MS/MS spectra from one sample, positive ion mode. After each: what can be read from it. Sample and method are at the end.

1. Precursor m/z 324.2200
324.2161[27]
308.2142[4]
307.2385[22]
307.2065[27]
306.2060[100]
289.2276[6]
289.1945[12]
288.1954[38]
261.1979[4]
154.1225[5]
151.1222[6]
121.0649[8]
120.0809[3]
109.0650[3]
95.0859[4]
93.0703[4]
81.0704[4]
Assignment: No annotation. Eluted at 181 s.

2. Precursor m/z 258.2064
258.2062[15] = C14H28NO3+ (precursor)
145.1053[9]
144.1019[100] = C7H14NO2+
88.0398[38] = C3H6NO2+
Assignment: Composition C14H28NO3+; not identified further. Class: Carboxylic acids and derivatives. Eluted at 183 s.

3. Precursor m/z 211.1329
211.1324[62] = C12H19O3+ (precursor)
193.1221[73] = C12H17O2+
177.1273[44]
175.1116[42] = C12H15O+
165.1273[73] = C11H17O+
147.1167[68] = C11H15+
137.0960[71] = C9H13O+
135.1168[77] = C10H15+
133.1012[45]
121.0649[38] = C8H9O+
119.0857[65] = C9H11+
111.0443[42] = C6H7O2+
107.0858[42] = C8H11+
105.0702[35] = C8H9+
101.0237[100] = C4H5O3+
95.0859[44] = C7H11+
93.0703[73] = C7H9+
91.0547[48] = C7H7+
83.0861[35] = C6H11+
81.0704[59] = C6H9+
81.0340[64] = C5H5O+
79.0548[36] = C6H7+
Assignment: Composition C12H19O3+; not identified further. Eluted at 184 s.

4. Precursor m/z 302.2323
302.2319[16] = C16H32NO4+ (precursor)
284.2216[14] = C16H30NO3+
267.1944[6]
188.0916[5] = C8H14NO4+
175.1158[5]
174.1124[51] = C8H16NO3+
172.1330[7] = C9H18NO2+
156.1018[9] = C8H14NO2+
154.1226[4]
145.1417[11]
144.1382[100] = C8H18NO+
143.0702[4]
142.1590[4] = C9H20N+
142.0861[4]
138.0913[23] = C8H12NO+
132.0292[5] = C4H6NO4+
113.0963[3]
109.1014[11] = C8H13+
97.0652[4]
96.0892[6]
95.0859[74] = C7H11+
Assignment: Likely formula C16H31NO4 ([M+H]+, ion C16H32NO4+). Eluted at 185 s.

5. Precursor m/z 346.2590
346.2583[100] = C18H36NO5+ (precursor)
329.2514[15]
328.2476[49] = C18H34NO4+
310.2372[27] = C18H32NO3+
293.2089[25]
292.2266[15] = C18H30NO2+
232.1540[19] = C11H22NO4+
214.1435[18] = C11H20NO3+
211.1326[52]
202.1435[44] = C10H20NO3+
196.1330[28]
184.1331[75] = C10H18NO2+
173.1171[40] = C9H17O3+
166.1225[21] = C10H16NO+
160.1330[50] = C8H18NO2+
155.1064[21] = C9H15O2+
142.1226[38] = C8H16NO+
139.1116[19] = C9H15O+
130.1227[65] = C7H16NO+
125.0962[13]
99.0808[22] = C6H11O+
95.0859[14] = C7H11+
Assignment: Tentative composition C18H36NO5+. This ion alone may not settle the call. Eluted at 185 s.

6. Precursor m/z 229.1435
229.1432[100] = C12H21O4+ (precursor)
212.1643[6]
190.1154[3]
189.1120[24] = C9H17O4+
184.1695[2]
171.1014[8] = C9H15O3+
170.1902[6]
153.0909[3] = C9H13O2+
143.1065[2] = C8H15O2+
135.0804[3] = C9H11O+
126.0995[4]
125.0962[38]
109.1014[1]
107.0858[7] = C8H11+
98.1048[2]
97.1016[27] = C7H13+
93.0703[2] = C7H9+
83.0860[7] = C6H11+
81.0704[3] = C6H9+
79.0548[2] = C6H7+
Assignment: Composition C12H21O4+; not identified further. Eluted at 186 s.

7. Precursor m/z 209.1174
209.1170[17] = C12H17O3+ (precursor)
193.1222[15]
191.1066[14] = C12H15O2+
173.0960[11]
163.1116[16] = C11H15O+
149.0961[33] = C10H13O+
145.1012[18] = C11H13+
131.0856[21] = C10H11+
121.1013[13]
119.0857[13] = C9H11+
111.0443[8]
107.0858[11] = C8H11+
107.0495[10] = C7H7O+
105.0702[11] = C8H9+
95.0859[9] = C7H11+
95.0496[100] = C6H7O+
93.0703[15] = C7H9+
91.0547[12] = C7H7+
83.0497[11] = C5H7O+
81.0704[22] = C6H9+
81.0341[25] = C5H5O+
79.0548[13] = C6H7+
Assignment: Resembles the [M+H-H2O]+ spectrum of FA 18:3;O2 (m/z 293.2111); the precursor differs by -C6H12. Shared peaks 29, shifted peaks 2. Ion formula C12H17O3+. Treat the relationship as a lead only. Eluted at 187 s.

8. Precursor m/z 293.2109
293.2100[28] = C18H29O3+ (precursor)
277.1981[5]
276.1956[44]
275.2003[14] = C18H27O2+
235.1885[5]
234.1850[52]
216.1745[15]
192.1017[13]
165.1272[5] = C11H17O+
163.1116[6] = C11H15O+
151.1116[27] = C10H15O+
137.0960[6] = C9H13O+
121.1012[5]
119.0857[6] = C9H11+
109.1014[6] = C8H13+
106.0735[6]
105.0702[100] = C8H9+
95.0859[14] = C7H11+
95.0496[11] = C6H7O+
93.0703[7] = C7H9+
81.0704[6] = C6H9+
79.0548[5] = C6H7+
Assignment: Composition C18H29O3+; not identified further. Eluted at 187 s.

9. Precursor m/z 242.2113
242.2112[20] = C14H28NO2+ (precursor)
201.2041[16]
200.2007[100] = C12H26NO+
189.1120[4]
182.1902[3]
155.1065[5] = C9H15O2+
154.1225[3]
130.1227[6] = C7H16NO+
125.0962[8]
113.0963[4]
97.1016[8] = C7H13+
95.0859[5] = C7H11+
86.0969[10] = C5H12N+
Assignment: Likely formula C14H27NO2 ([M+H]+, ion C14H28NO2+). Eluted at 187 s.

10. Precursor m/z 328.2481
328.2478[100] = C18H34NO4+ (precursor)
310.2373[67] = C18H32NO3+
293.2162[50]
292.2267[30] = C18H30NO2+
275.2000[31] = C18H27O2+
214.1435[28] = C11H20NO3+
196.1331[28] = C11H18NO2+
189.1120[36] = C9H17O4+
184.1331[37] = C10H18NO2+
144.1382[54] = C8H18NO+
142.1226[89] = C8H16NO+
139.1117[24] = C9H15O+
125.0962[47]
109.1015[25] = C8H13+
107.0858[27] = C8H11+
99.0808[42] = C6H11O+
97.1016[34] = C7H13+
95.0870[30]
93.0703[24] = C7H9+
86.0969[26] = C5H12N+
83.0861[27] = C6H11+
81.0704[47] = C6H9+
Assignment: Composition C18H34NO4+; not identified further. Eluted at 188 s.

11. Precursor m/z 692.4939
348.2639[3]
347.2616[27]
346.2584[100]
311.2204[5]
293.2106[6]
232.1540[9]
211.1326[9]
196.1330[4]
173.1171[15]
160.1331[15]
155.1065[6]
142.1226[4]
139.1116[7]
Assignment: Unknown. Eluted at 190 s.

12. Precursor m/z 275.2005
275.2001[100] = C18H27O2+ (precursor)
257.1902[21] = C18H25O+
177.1272[19] = C12H17O+
175.1116[8] = C12H15O+
163.1116[9] = C11H15O+
161.0960[16] = C11H13O+
159.1167[15] = C12H15+
149.0961[7] = C10H13O+
147.1168[12] = C11H15+
145.1011[9] = C11H13+
137.0475[8]
133.1012[15]
131.0855[9] = C10H11+
119.0857[13] = C9H11+
109.1014[9] = C8H13+
107.0859[10] = C8H11+
105.0702[26] = C8H9+
99.0808[9] = C6H11O+
95.0860[14] = C7H11+
93.0703[11] = C7H9+
91.0547[10] = C7H7+
81.0704[12] = C6H9+
Assignment: The ion is best explained as C18H27O2+. Possibly an in-source product of scan 10. Eluted at 191 s.

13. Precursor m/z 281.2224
281.2220[100] = C16H29N2O2+ (precursor)
264.2163[6]
263.2115[33] = C16H27N2O+
259.0854[1]
235.2166[2] = C15H27N2+
Assignment: Likely formula C16H28N2O2 ([M+H]+, ion C16H29N2O2+). Eluted at 192 s.

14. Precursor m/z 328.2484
328.2481[65] = C18H34NO4+ (precursor)
311.2433[23]
310.2372[100] = C18H32NO3+
293.2082[55]
292.2266[53] = C18H30NO2+
275.2002[30] = C18H27O2+
214.1435[38] = C11H20NO3+
202.1436[70] = C10H20NO3+
196.1329[29] = C11H18NO2+
184.1331[94] = C10H18NO2+
166.1223[25] = C10H16NO+
140.1433[24] = C9H18N+
135.1168[22] = C10H15+
130.1227[74] = C7H16NO+
125.0962[24]
109.1015[22] = C8H13+
100.1124[32] = C6H14N+
99.0808[32] = C6H11O+
95.0859[39] = C7H11+
93.0703[23] = C7H9+
83.0861[22] = C6H11+
81.0704[37] = C6H9+
Assignment: Composition C18H34NO4+; not identified further. Eluted at 193 s.

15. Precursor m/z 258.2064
258.2064[100] = C14H28NO3+ (precursor)
240.1958[19] = C14H26NO2+
223.1692[14] = C14H23O2+
213.1387[20]
212.2007[43] = C13H26NO+
212.1655[14] = C12H22NO2+
198.1852[47] = C12H24NO+
170.1175[12] = C9H16NO2+
146.0447[11]
142.1226[71] = C8H16NO+
135.1168[20] = C10H15+
121.1013[15]
109.1015[19] = C8H13+
107.0858[12] = C8H11+
105.0702[19] = C8H9+
95.0860[25] = C7H11+
93.0703[17] = C7H9+
88.0398[21] = C3H6NO2+
86.0969[12] = C5H12N+
86.0606[13] = C4H8NO+
83.0861[14] = C6H11+
81.0704[18] = C6H9+
Assignment: Likely formula C14H27NO3 ([M+H]+, ion C14H28NO3+). Eluted at 194 s.

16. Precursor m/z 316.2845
316.2844[100] = C18H38NO3+ (precursor)
263.2368[12] = C18H31O+
245.2262[9] = C18H29+
193.1587[3]
179.1429[4]
175.1480[5]
165.1275[4] = C11H17O+
163.1481[4] = C12H19+
161.1325[5] = C12H17+
149.1324[5] = C11H17+
147.1168[5] = C11H15+
135.1169[4] = C10H15+
133.1012[4]
125.1326[4] = C9H17+
123.1169[4] = C9H15+
121.1014[5]
111.1171[12] = C8H15+
109.1015[7] = C8H13+
97.1016[23] = C7H13+
95.0860[8] = C7H11+
83.0861[19] = C6H11+
81.0704[8] = C6H9+
Assignment: Composition C18H38NO3+; not identified further. Eluted at 196 s.
Ranked candidates for C18H34O3 [M+NH4]+: FA 18:1+1O, CCCCCCCCC1OC1CCCCCCCC(=O)O, p=49%; other, p=51%

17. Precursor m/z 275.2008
275.2002[100] = C18H27O2+ (precursor)
257.1902[18] = C18H25O+
177.1273[15] = C12H17O+
161.1324[9] = C12H17+
161.0960[12] = C11H13O+
159.1167[16] = C12H15+
149.0961[9] = C10H13O+
147.1168[22] = C11H15+
145.1011[12] = C11H13+
135.1167[9] = C10H15+
133.1012[26]
131.0855[12] = C10H11+
121.1013[16]
119.0857[26] = C9H11+
109.1015[12] = C8H13+
107.0858[14] = C8H11+
105.0702[31] = C8H9+
95.0859[21] = C7H11+
93.0703[16] = C7H9+
91.0546[15] = C7H7+
81.0704[16] = C6H9+
79.0548[11] = C6H7+
Assignment: Composition C18H27O2+; not identified further. Class: Fatty Acyls. May be an in-source fragment. Eluted at 196 s.

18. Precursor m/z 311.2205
293.2162[94]
292.2271[76]
275.2000[100] = C18H27O2+
163.1116[31] = C11H15O+
151.1116[40] = C10H15O+
147.1167[26] = C11H15+
139.1117[32] = C9H15O+
135.1185[31]
133.1012[42]
125.0962[28]
121.1014[37]
119.0857[31] = C9H11+
111.0807[31] = C7H11O+
109.1015[43] = C8H13+
107.0858[43] = C8H11+
99.0808[41] = C6H11O+
95.0860[66] = C7H11+
95.0496[27] = C6H7O+
93.0703[46] = C7H9+
83.0860[45] = C6H11+
81.0704[53] = C6H9+
79.0555[27]
Assignment: Composition C18H31O4+; not identified further. Class: Fatty Acyls. Eluted at 196 s.

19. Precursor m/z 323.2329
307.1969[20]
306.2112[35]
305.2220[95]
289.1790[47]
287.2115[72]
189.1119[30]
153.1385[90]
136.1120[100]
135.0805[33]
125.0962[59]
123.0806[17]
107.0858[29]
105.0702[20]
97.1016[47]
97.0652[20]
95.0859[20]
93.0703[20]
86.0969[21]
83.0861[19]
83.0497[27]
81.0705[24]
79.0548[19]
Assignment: No annotation. Eluted at 197 s.

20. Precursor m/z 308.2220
308.2213[100] = C18H30NO3+ (precursor)
291.2148[10]
290.2108[39] = C18H28NO2+
262.2160[2] = C17H28NO+
Assignment: Likely formula C18H29NO3 ([M+H]+, ion C18H30NO3+). Eluted at 197 s.
Ranked candidates for C18H29NO3 [M+H]+: 1-hydroxy-12-(5-hydroxy-6-methylpyridin-2-yl)dodecan-6-one, Cc1nc(CCCCCCC(=O)CCCCCO)ccc1O, p=6%; 12-(4-hydroxyanilino)dodecanoic acid, O=C(O)CCCCCCCCCCCNc1ccc(O)cc1, p=4%; O=C(O)CC1(CN2CC3(CCCCC3)CC2=O)CCCCC1, p=3%; other, p=87%

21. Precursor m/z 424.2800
424.2764[17] = C22H38N3O5+ (precursor)
407.2888[5]
293.2108[9] = C18H29O3+
238.1556[5] = C12H20N3O2+
173.1174[4] = C9H17O3+
151.1118[3]
139.1118[4]
115.0699[4]
114.0664[100] = C4H8N3O+
Assignment: Tentative composition C22H38N3O5+. Eluted at 198 s.

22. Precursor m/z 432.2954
432.2951[25] = C22H42NO7+ (precursor)
318.1907[11] = C15H28NO6+
246.1697[14] = C12H24NO4+
147.0846[7]
146.0811[100] = C6H12NO3+
128.0707[30] = C6H10NO2+
87.0445[9] = C4H7O2+
Assignment: Tentative composition C22H42NO7+. Eluted at 199 s.

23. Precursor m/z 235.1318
235.1322[100] = C14H19O3+ (precursor)
217.1225[64] = C14H17O2+
199.1116[23] = C14H15O+
189.1273[48] = C13H17O+
171.1189[36]
153.1274[56] = C10H17O+
135.1168[54] = C10H15+
133.0648[22] = C9H9O+
121.0650[24] = C8H9O+
120.0810[41]
119.0858[20] = C9H11+
109.0651[23] = C7H9O+
107.0858[38] = C8H11+
107.0494[53] = C7H7O+
105.0702[36] = C8H9+
97.0652[23] = C6H9O+
95.0859[41] = C7H11+
95.0496[19] = C6H7O+
93.0703[44] = C7H9+
91.0547[29] = C7H7+
81.0704[41] = C6H9+
79.0548[36] = C6H7+
Assignment: Precursor ion composition C14H19O3+; no structure assigned. Eluted at 199 s.

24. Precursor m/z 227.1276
227.1275[100] = C12H19O4+ (precursor)
209.1165[4]
181.1221[18] = C11H17O2+
171.1209[4]
170.1901[9]
170.1174[16]
164.1150[13]
163.1116[89] = C11H15O+
152.1069[5]
145.1010[27] = C11H13+
136.1201[7]
135.1168[54] = C10H15+
124.1121[7]
121.1013[12]
119.0857[8] = C9H11+
107.0858[18] = C8H11+
107.0495[6] = C7H7O+
95.0859[27] = C7H11+
93.0703[17] = C7H9+
83.0860[6] = C6H11+
81.0704[9] = C6H9+
79.0548[11] = C6H7+
Assignment: Likely formula C12H18O4 ([M+H]+, ion C12H19O4+). Eluted at 199 s.

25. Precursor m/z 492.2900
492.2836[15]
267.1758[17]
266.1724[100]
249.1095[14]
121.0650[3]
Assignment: Unknown. Eluted at 201 s.

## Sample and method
Species named by the depositors: Homo sapiens
Mass spectrometer: Q Exactive
Preparation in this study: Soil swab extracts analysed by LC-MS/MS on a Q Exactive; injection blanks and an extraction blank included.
Setting: pine forest
Time: 14 days since placement
Health: post rupture
Treatment: corpse decomposition
Material: soil beneath corpse left hip
Title: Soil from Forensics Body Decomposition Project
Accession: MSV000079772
